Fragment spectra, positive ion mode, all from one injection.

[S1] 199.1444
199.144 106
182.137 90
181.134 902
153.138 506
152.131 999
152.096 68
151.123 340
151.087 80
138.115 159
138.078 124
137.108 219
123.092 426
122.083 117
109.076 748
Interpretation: Ion formula C10H19N2O2+; adduct and structure open. Likely class: Azoles. RT 0.4 min.
Peak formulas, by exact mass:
- 109.076: C6H9N2+ (C4H10O2 lost)
- 123.092: C7H11N2+ (C3H8O2 lost)
- 137.108: C8H13N2+ (C2H6O2 lost)
- 138.078: C7H10N2O+•
- 151.087: C8H11N2O+ (C2H8O lost)
- 151.123: C9H15N2+ (CH4O2 lost)
- 153.138: C9H17N2+ (CH2O2 lost)
- 181.134: C10H17N2O+ (H2O lost)
- 199.144: precursor

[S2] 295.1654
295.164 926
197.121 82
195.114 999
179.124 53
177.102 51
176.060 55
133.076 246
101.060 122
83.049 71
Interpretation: Ion formula C15H23N2O4+; adduct and structure open. RT 2.1 min.
Peak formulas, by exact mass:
- 83.049: C5H7O+
- 101.060: C5H9O2+
- 133.076: C8H9N2+
- 177.102: C10H13N2O+
- 195.114: C10H15N2O2+
- 295.164: precursor

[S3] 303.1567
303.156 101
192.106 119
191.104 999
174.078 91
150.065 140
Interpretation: C14H19N6O2+; most likely C14H18N6O2 as [M+H]+. No structure assigned. RT 2.6 min.
Candidates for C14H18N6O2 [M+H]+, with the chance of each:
- 0.30 Nc1nc(NC2CC2)c2ncn(C3C=CC(CO)C3O)c2n1
- 0.09 Nc1nc(NC2CC2)c2ncn(C=C3CC3(CO)CO)c2n1
- 0.61 not listed
Peak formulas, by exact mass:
- 174.078: C8H8N5+
- 191.104: C8H11N6+
- 303.156: precursor

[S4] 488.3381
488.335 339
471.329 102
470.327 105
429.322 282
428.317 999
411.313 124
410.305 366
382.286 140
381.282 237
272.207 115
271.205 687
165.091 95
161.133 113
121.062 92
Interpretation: C29H46NO5+; most likely C29H45NO5 as [M+H]+. No structure assigned. Likely class: Steroids and steroid derivatives. RT 4.8 min.
Peak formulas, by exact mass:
- 161.133: C12H17+
- 165.091: C10H13O2+
- 271.205: C19H27O+
- 382.286: C26H38O2+•
- 410.305: C27H40NO2+ (C2H6O3 lost)
- 428.317: C27H42NO3+ (C2H4O2 lost)
- 470.327: C29H44NO4+ (H2O lost)
- 488.335: precursor

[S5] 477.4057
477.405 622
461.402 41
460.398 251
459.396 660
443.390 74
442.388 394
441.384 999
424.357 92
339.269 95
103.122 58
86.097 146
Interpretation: C29H53N2O3+; most likely C29H52N2O3 as [M+H]+. No structure assigned. Likely class: Steroids and steroid derivatives. RT 4.8 min.
Candidates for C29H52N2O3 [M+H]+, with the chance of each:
- 0.11 CC(CCC(=O)NCCCCCN)C1CCC2C3CCC4CC(O)CCC4(C)C3CC(O)C12C (in silico)
- 0.89 not listed
Peak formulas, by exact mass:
- 86.097: C5H12N+
- 103.122: C5H15N2+
- 424.357: C29H46NO+ (2 H2O + NH3 lost)
- 441.384: C29H49N2O+ (2 H2O lost)
- 459.396: C29H51N2O2+ (H2O lost)
- 477.405: precursor

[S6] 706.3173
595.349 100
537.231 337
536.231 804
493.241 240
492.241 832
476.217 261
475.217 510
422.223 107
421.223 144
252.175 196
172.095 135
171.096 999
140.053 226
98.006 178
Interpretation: C36H48N7O4S2+; most likely C36H47N7O4S2 as [M+H]+. No structure assigned. Likely class: Carboxylic acids and derivatives. RT 5.1 min.
Candidates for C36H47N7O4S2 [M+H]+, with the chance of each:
- 0.50 CC(C)c1nc(CN(C)C(=O)NC(CCN)C(=O)NC(CCC(Cc2ccccc2)NC(=O)OCc2cncs2)Cc2ccccc2)cs1
- 0.50 not listed
Peak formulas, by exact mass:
- 98.006: C4H4NS+
- 140.053: C7H10NS+
- 171.096: C8H15N2S+
- 595.349: C36H45N5O3+•

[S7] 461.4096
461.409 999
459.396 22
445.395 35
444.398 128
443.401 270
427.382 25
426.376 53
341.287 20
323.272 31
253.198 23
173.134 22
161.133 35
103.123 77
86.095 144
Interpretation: C29H53N2O2+; most likely C29H52N2O2 as [M+H]+. No structure assigned. Likely class: Steroids and steroid derivatives. RT 5.3 min.
Candidates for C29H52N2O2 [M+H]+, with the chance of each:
- 0.06 CC(CCC(=O)NCCCN(C)C)C1CCC2C3CCC4CC(O)CCC4(C)C3CCC12C
- 0.04 CC(CCC(=O)NCCCCCN)C1CCC2C3CCC4CC(O)CCC4(C)C3CCC12C (in silico)
- 0.90 not listed
Peak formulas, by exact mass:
- 86.095: C5H12N+
- 103.123: C5H15N2+
- 161.133: C12H17+
- 443.401: C29H51N2O+ (H2O lost)
- 461.409: precursor

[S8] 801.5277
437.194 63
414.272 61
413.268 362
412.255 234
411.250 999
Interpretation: Unassigned. RT 5.7 min.

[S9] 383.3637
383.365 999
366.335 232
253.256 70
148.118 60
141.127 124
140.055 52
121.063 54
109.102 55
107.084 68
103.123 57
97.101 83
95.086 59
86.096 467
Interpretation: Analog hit: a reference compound | CCCCCCCCCCCCCCC(=O)NCCCCCN | [M+H]+ | delta +56.0262 | +C3H4O. Likely C23H46N2O2, observed as [M+H]+. The link is tentative. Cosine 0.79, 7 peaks. RT 5.7 min.
Peak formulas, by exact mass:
- 86.096: C5H12N+
- 95.086: C7H11+
- 97.101: C7H13+
- 103.123: C5H15N2+
- 109.102: C8H13+
- 141.127: C9H17O+
- 366.335: C23H44NO2+ (NH3 lost)
- 383.365: precursor

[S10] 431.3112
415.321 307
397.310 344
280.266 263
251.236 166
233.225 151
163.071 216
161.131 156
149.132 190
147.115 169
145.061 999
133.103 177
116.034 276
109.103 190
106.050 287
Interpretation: C22H43N2O6+; most likely C22H42N2O6 as [M+H]+. No structure assigned. Likely class: Carboxylic acids and derivatives. RT 6.4 min.
Candidates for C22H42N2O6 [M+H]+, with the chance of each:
- 0.27 N-3-hydroxy-13-methyl-hexadecanoyl glycyl-serine, CC(C)CCCCCCCCCCCC(O)CC(=O)NCC(=O)NC(CO)C(=O)O
- 0.06 CCCC(C)CCCCCCCCCC(O)CC(=O)NCC(=O)NC(CO)C(=O)O
- 0.05 CCCCCCCCCCCCCCC(O)CC(=O)NCC(=O)NC(CO)C(=O)O (in silico)
- 0.62 not listed
Peak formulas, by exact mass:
- 106.050: C3H8NO3+
- 116.034: C4H6NO3+
- 145.061: C5H9N2O3+
- 149.132: C11H17+
- 163.071: C5H11N2O4+
- 233.225: C17H29+
- 251.236: C17H31O+

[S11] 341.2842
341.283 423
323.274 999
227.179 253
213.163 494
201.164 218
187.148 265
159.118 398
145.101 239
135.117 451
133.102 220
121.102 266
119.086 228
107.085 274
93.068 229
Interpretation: Ion formula C24H37O+; adduct and structure open. Likely class: Steroids and steroid derivatives. RT 6.8 min.
Peak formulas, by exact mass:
- 107.085: C8H11+
- 119.086: C9H11+
- 121.102: C9H13+
- 133.102: C10H13+
- 135.117: C10H15+
- 145.101: C11H13+
- 159.118: C12H15+
- 187.148: C14H19+
- 201.164: C15H21+
- 213.163: C16H21+
- 227.179: C17H23+
- 323.274: C24H35+ (H2O lost)
- 341.283: precursor

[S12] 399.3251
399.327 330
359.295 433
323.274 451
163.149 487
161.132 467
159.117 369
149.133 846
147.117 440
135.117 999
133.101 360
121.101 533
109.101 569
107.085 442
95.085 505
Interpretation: Ion formula C27H43O2+; adduct and structure open. Likely class: Steroids and steroid derivatives. RT 6.8 min.
Peak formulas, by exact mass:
- 95.085: C7H11+
- 107.085: C8H11+
- 109.101: C8H13+
- 121.101: C9H13+
- 133.101: C10H13+
- 135.117: C10H15+
- 147.117: C11H15+
- 149.133: C11H17+
- 159.117: C12H15+
- 161.132: C12H17+
- 163.149: C12H19+
- 323.274: C24H35+ (C3H8O2 lost)
- 359.295: C24H39O2+ (C3H4 lost)
- 399.327: precursor

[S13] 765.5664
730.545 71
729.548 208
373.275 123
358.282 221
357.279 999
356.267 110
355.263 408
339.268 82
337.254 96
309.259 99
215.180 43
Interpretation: Ion formula probably C48H77O7+. RT 8.4 min.
Candidates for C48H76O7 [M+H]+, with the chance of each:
- 0.28 CC(CCC(=O)OC1CCC2(C)C(CCC3C2CC(O)C2(C)C(C(C)CCC(=O)O)CCC32)C1)C1CCC2C3CCC4CC(O)CCC4(C)C3CC(=O)C12C
- 0.72 not listed
Peak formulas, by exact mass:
- 215.180: C16H23+
- 309.259: C23H33+
- 337.254: C24H33O+
- 339.268: C24H35O+
- 355.263: C24H35O2+
- 357.279: C24H37O2+
- 373.275: C24H37O3+
- 729.548: C48H73O5+ (2 H2O lost)

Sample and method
Sample origin: Homo sapiens
Mass spectrometer: maXis
Preparation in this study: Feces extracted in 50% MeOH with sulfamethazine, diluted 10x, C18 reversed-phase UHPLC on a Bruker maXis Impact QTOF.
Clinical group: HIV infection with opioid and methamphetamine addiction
Treatment: no buffer
Extract: 50% methanol
Material: feces
Method: C18 RP-UHPLC, Bruker maXis Impact
Data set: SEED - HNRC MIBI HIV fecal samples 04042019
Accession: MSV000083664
